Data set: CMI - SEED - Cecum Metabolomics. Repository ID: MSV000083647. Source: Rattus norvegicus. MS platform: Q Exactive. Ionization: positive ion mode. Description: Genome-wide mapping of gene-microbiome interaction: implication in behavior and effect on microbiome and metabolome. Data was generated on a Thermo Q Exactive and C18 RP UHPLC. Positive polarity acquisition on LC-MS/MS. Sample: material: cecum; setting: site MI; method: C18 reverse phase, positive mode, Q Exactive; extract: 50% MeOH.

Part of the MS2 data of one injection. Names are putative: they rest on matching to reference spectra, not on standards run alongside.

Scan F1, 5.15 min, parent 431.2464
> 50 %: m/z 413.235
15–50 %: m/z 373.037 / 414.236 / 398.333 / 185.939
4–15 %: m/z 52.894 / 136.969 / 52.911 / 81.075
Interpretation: Not annotated.

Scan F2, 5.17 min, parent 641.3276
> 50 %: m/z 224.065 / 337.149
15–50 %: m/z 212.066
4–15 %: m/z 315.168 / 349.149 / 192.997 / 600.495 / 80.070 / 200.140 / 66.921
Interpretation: Unknown.

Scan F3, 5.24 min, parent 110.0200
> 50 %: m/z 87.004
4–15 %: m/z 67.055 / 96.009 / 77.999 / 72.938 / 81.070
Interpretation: Not annotated.

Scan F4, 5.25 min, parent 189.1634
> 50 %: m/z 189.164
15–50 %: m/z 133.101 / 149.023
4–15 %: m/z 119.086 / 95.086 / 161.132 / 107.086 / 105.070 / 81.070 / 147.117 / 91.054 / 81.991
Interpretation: The ion is C14H21+. Confidence 1.00.
Peak assignments: m/z 81.070 C6H9+; m/z 91.054 C7H7+ (C7H14 lost); m/z 95.086 C7H11+ (C7H10 lost); m/z 105.070 C8H9+ (C6H12 lost); m/z 107.086 C8H11+ (C6H10 lost); m/z 119.086 C9H11+ (C5H10 lost); m/z 133.101 C10H13+ (C4H8 lost); m/z 147.117 C11H15+ (C3H6 lost); m/z 161.132 C12H17+ (C2H4 lost); m/z 189.164 C14H21+ (precursor)
Possible structures for C14H22O [M+H-H2O]+ (probability): C=C(C)C1CCC2(C)CCC(O)C=C2C1 0.09; CC1(O)CCC2C=CCC3C(C21)C3(C)C (in silico) 0.03; CC1=CC2(C=CC(C)O2)C(C(C)C)CC1 0.03; not listed 0.85

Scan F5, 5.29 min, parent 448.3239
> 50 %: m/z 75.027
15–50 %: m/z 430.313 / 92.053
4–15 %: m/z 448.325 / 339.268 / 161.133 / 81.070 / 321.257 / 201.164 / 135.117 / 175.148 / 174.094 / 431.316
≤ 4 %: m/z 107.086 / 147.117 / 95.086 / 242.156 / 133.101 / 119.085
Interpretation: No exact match. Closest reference: Met-CDCA, CSCCC(NC(=O)CCC(C)C1CCC2C3C(O)CC4CC(O)CCC4(C)C3CCC12C)C(=O)O ([M+H-H2O]+ 506.3299), shifted by -58.0055 (-C2H2O2). 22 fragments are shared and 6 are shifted. Ion formula C27H46NO2S+. The formula is firmer than the structure.
Peak assignments: m/z 75.027 C3H7S+; m/z 81.070 C6H9+; m/z 92.053 C3H10NS+; m/z 95.086 C7H11+; m/z 107.086 C8H11+; m/z 119.085 C9H11+; m/z 133.101 C10H13+; m/z 135.117 C10H15+; m/z 147.117 C11H15+; m/z 161.133 C12H17+; m/z 174.094 C8H16NOS+; m/z 175.148 C13H19+; m/z 201.164 C15H21+; m/z 321.257 C24H33+; m/z 339.268 C24H35O+; m/z 430.313 C27H44NOS+ (H2O lost); m/z 448.325 C27H46NO2S+ (precursor)

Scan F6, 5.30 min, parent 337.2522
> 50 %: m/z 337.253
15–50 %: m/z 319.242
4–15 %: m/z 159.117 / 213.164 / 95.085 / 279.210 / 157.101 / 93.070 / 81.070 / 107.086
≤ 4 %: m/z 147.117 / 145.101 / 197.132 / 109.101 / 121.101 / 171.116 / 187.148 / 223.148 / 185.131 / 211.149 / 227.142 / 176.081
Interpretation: The ion is C24H33O+. Likely class: Steroids and steroid derivatives. Confidence 0.97.
Peak assignments: m/z 81.070 C6H9+; m/z 93.070 C7H9+; m/z 95.085 C7H11+; m/z 107.086 C8H11+; m/z 109.101 C8H13+; m/z 121.101 C9H13+; m/z 145.101 C11H13+; m/z 147.117 C11H15+; m/z 157.101 C12H13+; m/z 159.117 C12H15+; m/z 171.116 C13H15+; m/z 187.148 C14H19+; m/z 197.132 C15H17+; m/z 211.149 C16H19+; m/z 213.164 C16H21+; m/z 223.148 C17H19+; m/z 227.142 C16H19O+; m/z 279.210 C21H27+ (C3H6O lost); m/z 319.242 C24H31+ (H2O lost); m/z 337.253 C24H33O+ (precursor)

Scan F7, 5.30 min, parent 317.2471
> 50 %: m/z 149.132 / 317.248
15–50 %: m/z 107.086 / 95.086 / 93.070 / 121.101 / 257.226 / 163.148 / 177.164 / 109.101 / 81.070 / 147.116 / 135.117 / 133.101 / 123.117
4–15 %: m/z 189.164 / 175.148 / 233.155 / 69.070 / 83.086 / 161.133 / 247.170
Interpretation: The ion is C21H33O2+. Confidence 1.00.
Peak assignments: m/z 69.070 C5H9+; m/z 81.070 C6H9+; m/z 83.086 C6H11+; m/z 93.070 C7H9+; m/z 95.086 C7H11+; m/z 107.086 C8H11+; m/z 109.101 C8H13+; m/z 121.101 C9H13+; m/z 123.117 C9H15+; m/z 133.101 C10H13+; m/z 135.117 C10H15+; m/z 147.116 C11H15+; m/z 149.132 C11H17+; m/z 161.133 C12H17+; m/z 163.148 C12H19+; m/z 175.148 C13H19+; m/z 177.164 C13H21+; m/z 189.164 C14H21+; m/z 247.170 C16H23O2+ (C5H10 lost); m/z 257.226 C19H29+ (C2H4O2 lost); m/z 317.248 C21H33O2+ (precursor)

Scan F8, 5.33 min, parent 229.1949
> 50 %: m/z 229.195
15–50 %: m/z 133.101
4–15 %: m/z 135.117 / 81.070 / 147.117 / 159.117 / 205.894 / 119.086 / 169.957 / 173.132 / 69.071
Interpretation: The ion is C17H25+. Confidence 0.97.
Peak assignments: m/z 69.071 C5H9+; m/z 81.070 C6H9+; m/z 119.086 C9H11+; m/z 133.101 C10H13+ (C7H12 lost); m/z 135.117 C10H15+ (C7H10 lost); m/z 147.117 C11H15+ (C6H10 lost); m/z 159.117 C12H15+ (C5H10 lost); m/z 173.132 C13H17+ (C4H8 lost); m/z 229.195 C17H25+ (precursor)
Possible structures for C17H24 [M+H]+ (probability): CC1=C2CC3C=CC4CCCCC3(C)C24CC1 (in silico) 0.06; C1=C2C3=C(CCCC3)CCC2C2CCCC2C1 0.04; C=C1CC2C=CC3(CC(C)CC13)C1C2C1(C)C 0.04; not listed 0.86

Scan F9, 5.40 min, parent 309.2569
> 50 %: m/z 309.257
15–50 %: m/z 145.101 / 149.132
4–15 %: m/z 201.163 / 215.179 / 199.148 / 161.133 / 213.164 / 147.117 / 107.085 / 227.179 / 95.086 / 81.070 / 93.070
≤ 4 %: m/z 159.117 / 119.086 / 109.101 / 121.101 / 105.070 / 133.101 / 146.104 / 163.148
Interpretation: The ion is C23H33+. May be an in-source fragment. Confidence 0.96.
Peak assignments: m/z 81.070 C6H9+; m/z 93.070 C7H9+; m/z 95.086 C7H11+; m/z 105.070 C8H9+; m/z 107.085 C8H11+; m/z 109.101 C8H13+; m/z 119.086 C9H11+; m/z 121.101 C9H13+; m/z 133.101 C10H13+; m/z 145.101 C11H13+; m/z 147.117 C11H15+; m/z 149.132 C11H17+; m/z 159.117 C12H15+; m/z 161.133 C12H17+; m/z 163.148 C12H19+; m/z 199.148 C15H19+; m/z 201.163 C15H21+; m/z 213.164 C16H21+ (C7H12 lost); m/z 215.179 C16H23+ (C7H10 lost); m/z 227.179 C17H23+ (C6H10 lost); m/z 309.257 C23H33+ (precursor)

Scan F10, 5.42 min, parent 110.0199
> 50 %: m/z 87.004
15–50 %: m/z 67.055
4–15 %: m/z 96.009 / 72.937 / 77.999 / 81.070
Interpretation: No confident match or formula.

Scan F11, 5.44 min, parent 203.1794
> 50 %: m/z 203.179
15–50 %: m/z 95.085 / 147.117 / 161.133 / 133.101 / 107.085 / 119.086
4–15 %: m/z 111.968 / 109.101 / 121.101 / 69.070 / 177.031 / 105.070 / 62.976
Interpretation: The ion is C15H23+. Confidence 1.00.
Peak assignments: m/z 69.070 C5H9+; m/z 95.085 C7H11+; m/z 105.070 C8H9+ (C7H14 lost); m/z 107.085 C8H11+ (C7H12 lost); m/z 109.101 C8H13+ (C7H10 lost); m/z 119.086 C9H11+ (C6H12 lost); m/z 121.101 C9H13+ (C6H10 lost); m/z 133.101 C10H13+ (C5H10 lost); m/z 147.117 C11H15+ (C4H8 lost); m/z 161.133 C12H17+ (C3H6 lost); m/z 203.179 C15H23+ (precursor)

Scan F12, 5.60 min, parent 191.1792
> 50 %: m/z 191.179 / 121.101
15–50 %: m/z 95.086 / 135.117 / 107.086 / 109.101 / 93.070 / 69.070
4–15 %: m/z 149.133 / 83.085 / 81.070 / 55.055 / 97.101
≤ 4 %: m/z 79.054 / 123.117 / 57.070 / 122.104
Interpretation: The ion is C14H23+. Confidence 1.00.
Peak assignments: m/z 55.055 C4H7+; m/z 69.070 C5H9+; m/z 79.054 C6H7+; m/z 81.070 C6H9+; m/z 83.085 C6H11+; m/z 93.070 C7H9+ (C7H14 lost); m/z 95.086 C7H11+ (C7H12 lost); m/z 97.101 C7H13+ (C7H10 lost); m/z 107.086 C8H11+ (C6H12 lost); m/z 109.101 C8H13+ (C6H10 lost); m/z 121.101 C9H13+ (C5H10 lost); m/z 135.117 C10H15+ (C4H8 lost); m/z 149.133 C11H17+ (C3H6 lost); m/z 191.179 C14H23+ (precursor)

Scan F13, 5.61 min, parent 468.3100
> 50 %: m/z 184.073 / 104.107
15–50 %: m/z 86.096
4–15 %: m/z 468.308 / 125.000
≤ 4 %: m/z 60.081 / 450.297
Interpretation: lysophosphatidylcholine; LPC 14:0; C22H46NO7P; [M+H]+. The spectrum gives chain length, not branching or attachment site.
Peak assignments: m/z 86.096 C5H12N+; m/z 104.107 C5H14NO+; m/z 125.000 C2H6O4P+; m/z 184.073 C5H15NO4P+; m/z 468.308 C22H47NO7P+ (precursor)

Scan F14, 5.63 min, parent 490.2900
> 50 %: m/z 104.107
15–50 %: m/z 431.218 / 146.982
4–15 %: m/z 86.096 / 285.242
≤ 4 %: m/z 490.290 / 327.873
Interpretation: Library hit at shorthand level: LPC 14:0 | C22H46NO7P | [M+Na]+.
Peak assignments: m/z 86.096 C5H12N+; m/z 104.107 C5H14NO+; m/z 146.982 C2H5NaO4P+; m/z 285.242 C17H33O3+; m/z 431.218 C19H37NaO7P+ (C3H9N lost); m/z 490.290 C22H46NNaO7P+ (precursor)

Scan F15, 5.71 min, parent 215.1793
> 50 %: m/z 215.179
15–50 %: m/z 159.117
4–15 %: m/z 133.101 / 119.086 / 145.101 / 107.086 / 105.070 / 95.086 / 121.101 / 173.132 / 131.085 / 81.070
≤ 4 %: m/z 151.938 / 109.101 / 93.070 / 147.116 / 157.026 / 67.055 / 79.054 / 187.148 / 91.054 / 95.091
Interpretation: The ion is C16H23+. Confidence 1.00.
Peak assignments: m/z 67.055 C5H7+; m/z 79.054 C6H7+; m/z 81.070 C6H9+; m/z 91.054 C7H7+; m/z 93.070 C7H9+; m/z 95.086 C7H11+; m/z 105.070 C8H9+; m/z 107.086 C8H11+; m/z 109.101 C8H13+; m/z 119.086 C9H11+ (C7H12 lost); m/z 121.101 C9H13+ (C7H10 lost); m/z 131.085 C10H11+ (C6H12 lost); m/z 133.101 C10H13+ (C6H10 lost); m/z 145.101 C11H13+ (C5H10 lost); m/z 147.116 C11H15+ (C5H8 lost); m/z 159.117 C12H15+ (C4H8 lost); m/z 173.132 C13H17+ (C3H6 lost); m/z 187.148 C14H19+ (C2H4 lost); m/z 215.179 C16H23+ (precursor)

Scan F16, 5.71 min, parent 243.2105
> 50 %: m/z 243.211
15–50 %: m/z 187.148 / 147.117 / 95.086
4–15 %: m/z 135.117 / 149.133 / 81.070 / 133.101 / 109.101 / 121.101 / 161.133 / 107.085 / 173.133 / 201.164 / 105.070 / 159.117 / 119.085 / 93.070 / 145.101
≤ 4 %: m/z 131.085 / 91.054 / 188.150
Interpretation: The ion is C18H27+. Confidence 1.00.
Peak assignments: m/z 81.070 C6H9+; m/z 91.054 C7H7+; m/z 93.070 C7H9+; m/z 95.086 C7H11+; m/z 105.070 C8H9+; m/z 107.085 C8H11+; m/z 109.101 C8H13+; m/z 119.085 C9H11+; m/z 121.101 C9H13+; m/z 131.085 C10H11+; m/z 133.101 C10H13+; m/z 135.117 C10H15+; m/z 145.101 C11H13+ (C7H14 lost); m/z 147.117 C11H15+ (C7H12 lost); m/z 149.133 C11H17+ (C7H10 lost); m/z 159.117 C12H15+ (C6H12 lost); m/z 161.133 C12H17+ (C6H10 lost); m/z 173.133 C13H17+ (C5H10 lost); m/z 187.148 C14H19+ (C4H8 lost); m/z 201.164 C15H21+ (C3H6 lost); m/z 243.211 C18H27+ (precursor)

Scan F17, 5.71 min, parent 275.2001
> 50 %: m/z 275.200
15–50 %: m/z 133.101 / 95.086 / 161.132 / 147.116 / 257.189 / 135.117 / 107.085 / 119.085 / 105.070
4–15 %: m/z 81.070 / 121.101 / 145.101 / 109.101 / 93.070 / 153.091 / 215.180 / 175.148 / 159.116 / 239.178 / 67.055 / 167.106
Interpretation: The ion is C18H27O2+. Likely class: Fatty Acyls. Confidence 1.00.
Peak assignments: m/z 67.055 C5H7+; m/z 81.070 C6H9+; m/z 93.070 C7H9+; m/z 95.086 C7H11+; m/z 105.070 C8H9+; m/z 107.085 C8H11+; m/z 109.101 C8H13+; m/z 119.085 C9H11+; m/z 121.101 C9H13+; m/z 133.101 C10H13+; m/z 135.117 C10H15+; m/z 145.101 C11H13+; m/z 147.116 C11H15+; m/z 153.091 C9H13O2+; m/z 159.116 C12H15+; m/z 161.132 C12H17+; m/z 167.106 C10H15O2+; m/z 175.148 C13H19+; m/z 215.180 C16H23+ (C2H4O2 lost); m/z 275.200 C18H27O2+ (precursor)

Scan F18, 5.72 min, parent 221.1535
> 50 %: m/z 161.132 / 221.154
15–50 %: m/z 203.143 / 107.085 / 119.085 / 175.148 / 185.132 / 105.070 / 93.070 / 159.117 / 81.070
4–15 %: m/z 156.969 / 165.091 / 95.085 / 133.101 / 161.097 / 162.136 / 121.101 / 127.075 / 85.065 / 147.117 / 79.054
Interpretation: The ion is C14H21O2+. Confidence 1.00.
Peak assignments: m/z 79.054 C6H7+; m/z 81.070 C6H9+; m/z 85.065 C5H9O+; m/z 93.070 C7H9+; m/z 95.085 C7H11+; m/z 105.070 C8H9+; m/z 107.085 C8H11+; m/z 119.085 C9H11+; m/z 121.101 C9H13+; m/z 127.075 C7H11O2+ (C7H10 lost); m/z 133.101 C10H13+ (C4H8O2 lost); m/z 147.117 C11H15+ (C3H6O2 lost); m/z 159.117 C12H15+ (C2H6O2 lost); m/z 161.097 C11H13O+ (C3H8O lost); m/z 161.132 C12H17+ (C2H4O2 lost); m/z 165.091 C10H13O2+ (C4H8 lost); m/z 175.148 C13H19+ (CH2O2 lost); m/z 185.132 C14H17+ (2 H2O lost); m/z 203.143 C14H19O+ (H2O lost); m/z 221.154 C14H21O2+ (precursor)

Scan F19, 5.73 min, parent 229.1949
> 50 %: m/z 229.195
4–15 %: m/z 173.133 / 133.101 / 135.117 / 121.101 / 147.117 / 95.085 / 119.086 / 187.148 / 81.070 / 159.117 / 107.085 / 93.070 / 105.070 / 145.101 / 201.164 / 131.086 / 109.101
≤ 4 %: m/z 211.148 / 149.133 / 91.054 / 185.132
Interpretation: The ion is C17H25+. Confidence 0.99.
Peak assignments: m/z 81.070 C6H9+; m/z 91.054 C7H7+; m/z 93.070 C7H9+; m/z 95.085 C7H11+; m/z 105.070 C8H9+; m/z 107.085 C8H11+; m/z 109.101 C8H13+; m/z 119.086 C9H11+; m/z 121.101 C9H13+; m/z 131.086 C10H11+ (C7H14 lost); m/z 133.101 C10H13+ (C7H12 lost); m/z 135.117 C10H15+ (C7H10 lost); m/z 145.101 C11H13+ (C6H12 lost); m/z 147.117 C11H15+ (C6H10 lost); m/z 149.133 C11H17+ (C6H8 lost); m/z 159.117 C12H15+ (C5H10 lost); m/z 173.133 C13H17+ (C4H8 lost); m/z 185.132 C14H17+ (C3H8 lost); m/z 187.148 C14H19+ (C3H6 lost); m/z 201.164 C15H21+ (C2H4 lost); m/z 229.195 C17H25+ (precursor)

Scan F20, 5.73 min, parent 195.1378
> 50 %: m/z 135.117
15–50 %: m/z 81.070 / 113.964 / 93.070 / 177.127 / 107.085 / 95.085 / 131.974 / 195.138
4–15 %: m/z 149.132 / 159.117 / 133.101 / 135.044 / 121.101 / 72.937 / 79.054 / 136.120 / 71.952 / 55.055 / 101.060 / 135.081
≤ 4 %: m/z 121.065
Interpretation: Ion C12H19O2+, likely [M+H]+ of C12H18O2; structure open. Likely class: Lactones. Confidence 0.96.
Peak assignments: m/z 55.055 C4H7+; m/z 79.054 C6H7+; m/z 81.070 C6H9+; m/z 93.070 C7H9+; m/z 95.085 C7H11+; m/z 101.060 C5H9O2+ (C7H10 lost); m/z 107.085 C8H11+ (C4H8O2 lost); m/z 121.101 C9H13+ (C3H6O2 lost); m/z 133.101 C10H13+ (C2H6O2 lost); m/z 135.081 C9H11O+ (C3H8O lost); m/z 135.117 C10H15+ (C2H4O2 lost); m/z 149.132 C11H17+ (CH2O2 lost); m/z 159.117 C12H15+ (2 H2O lost); m/z 177.127 C12H17O+ (H2O lost); m/z 195.138 C12H19O2+ (precursor)

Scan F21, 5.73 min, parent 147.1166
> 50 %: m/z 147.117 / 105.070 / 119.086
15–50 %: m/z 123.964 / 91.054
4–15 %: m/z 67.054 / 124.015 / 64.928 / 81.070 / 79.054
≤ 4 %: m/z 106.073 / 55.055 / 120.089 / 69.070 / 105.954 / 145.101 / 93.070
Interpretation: The ion is C11H15+. Confidence 1.00.
Peak assignments: m/z 55.055 C4H7+ (C7H8 lost); m/z 67.054 C5H7+ (C6H8 lost); m/z 69.070 C5H9+ (C6H6 lost); m/z 79.054 C6H7+ (C5H8 lost); m/z 81.070 C6H9+ (C5H6 lost); m/z 91.054 C7H7+ (C4H8 lost); m/z 105.070 C8H9+ (C3H6 lost); m/z 119.086 C9H11+ (C2H4 lost); m/z 147.117 C11H15+ (precursor)

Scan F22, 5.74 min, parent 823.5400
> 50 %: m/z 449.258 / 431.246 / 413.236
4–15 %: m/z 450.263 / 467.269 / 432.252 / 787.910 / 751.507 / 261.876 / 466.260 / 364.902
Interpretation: No confident match or formula.

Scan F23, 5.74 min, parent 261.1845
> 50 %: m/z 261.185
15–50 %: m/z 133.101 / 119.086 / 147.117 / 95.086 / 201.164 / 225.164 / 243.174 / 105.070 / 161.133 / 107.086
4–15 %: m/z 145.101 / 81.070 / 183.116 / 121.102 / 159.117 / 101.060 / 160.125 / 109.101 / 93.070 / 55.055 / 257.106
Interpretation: The ion is C17H25O2+. May be an in-source fragment. Confidence 1.00.
Peak assignments: m/z 55.055 C4H7+; m/z 81.070 C6H9+; m/z 93.070 C7H9+; m/z 95.086 C7H11+; m/z 101.060 C5H9O2+; m/z 105.070 C8H9+; m/z 107.086 C8H11+; m/z 109.101 C8H13+; m/z 119.086 C9H11+; m/z 121.102 C9H13+; m/z 133.101 C10H13+; m/z 145.101 C11H13+; m/z 147.117 C11H15+; m/z 159.117 C12H15+; m/z 160.125 C12H16+•; m/z 161.133 C12H17+; m/z 183.116 C14H15+ (C3H10O2 lost); m/z 201.164 C15H21+ (C2H4O2 lost); m/z 225.164 C17H21+ (2 H2O lost); m/z 243.174 C17H23O+ (H2O lost); m/z 261.185 C17H25O2+ (precursor)

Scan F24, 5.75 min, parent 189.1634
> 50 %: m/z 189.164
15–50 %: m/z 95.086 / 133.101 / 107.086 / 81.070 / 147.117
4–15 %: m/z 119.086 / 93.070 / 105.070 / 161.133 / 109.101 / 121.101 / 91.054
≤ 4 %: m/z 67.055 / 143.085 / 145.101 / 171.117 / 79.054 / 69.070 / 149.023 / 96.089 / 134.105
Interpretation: The ion is C14H21+. Confidence 1.00.
Peak assignments: m/z 67.055 C5H7+; m/z 69.070 C5H9+; m/z 79.054 C6H7+; m/z 81.070 C6H9+; m/z 91.054 C7H7+ (C7H14 lost); m/z 93.070 C7H9+ (C7H12 lost); m/z 95.086 C7H11+ (C7H10 lost); m/z 105.070 C8H9+ (C6H12 lost); m/z 107.086 C8H11+ (C6H10 lost); m/z 109.101 C8H13+ (C6H8 lost); m/z 119.086 C9H11+ (C5H10 lost); m/z 121.101 C9H13+ (C5H8 lost); m/z 133.101 C10H13+ (C4H8 lost); m/z 145.101 C11H13+ (C3H8 lost); m/z 147.117 C11H15+ (C3H6 lost); m/z 161.133 C12H17+ (C2H4 lost); m/z 189.164 C14H21+ (precursor)

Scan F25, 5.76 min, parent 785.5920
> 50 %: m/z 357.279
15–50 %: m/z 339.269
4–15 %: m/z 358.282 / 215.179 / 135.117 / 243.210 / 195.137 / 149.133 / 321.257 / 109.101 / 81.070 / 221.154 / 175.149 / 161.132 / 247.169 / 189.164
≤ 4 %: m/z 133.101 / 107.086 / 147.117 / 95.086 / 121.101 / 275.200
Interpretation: The ion is C48H81O8+. Likely class: Steroids and steroid derivatives. Confidence 1.00.
Peak assignments: m/z 81.070 C6H9+; m/z 109.101 C8H13+; m/z 135.117 C10H15+; m/z 149.133 C11H17+; m/z 161.132 C12H17+; m/z 175.149 C13H19+; m/z 189.164 C14H21+; m/z 195.137 C12H19O2+; m/z 215.179 C16H23+; m/z 221.154 C14H21O2+; m/z 243.210 C18H27+; m/z 247.169 C16H23O2+; m/z 321.257 C24H33+; m/z 339.269 C24H35O+; m/z 357.279 C24H37O2+
Possible structures for C24H40O4 [2M+H]+ (probability): Deoxycholic acid, CC(CCC(=O)O)C1CCC2C3CCC4CC(O)CCC4(C)C3CC(O)C12C 0.30; ChenoDeoxyCholic acid, CC(CCC(=O)O)C1CCC2C3C(O)CC4CC(O)CCC4(C)C3CCC12C 0.13; Hyodeoxycholic acid, CC(CCC(=O)O)C1CCC2C3CC(O)C4CC(O)CCC4(C)C3CCC12C 0.05; CC(CCC(=O)O)C1CCC2C3CCC4CC(O)CCC4(C)C3C(O)CC12C 0.04; 1beta,3alpha-Dihydroxy-5beta-cholan-24-oic Acid, CC(CCC(=O)O)C1CCC2C3CCC4CC(O)CC(O)C4(C)C3CCC12C 0.03; not listed 0.45
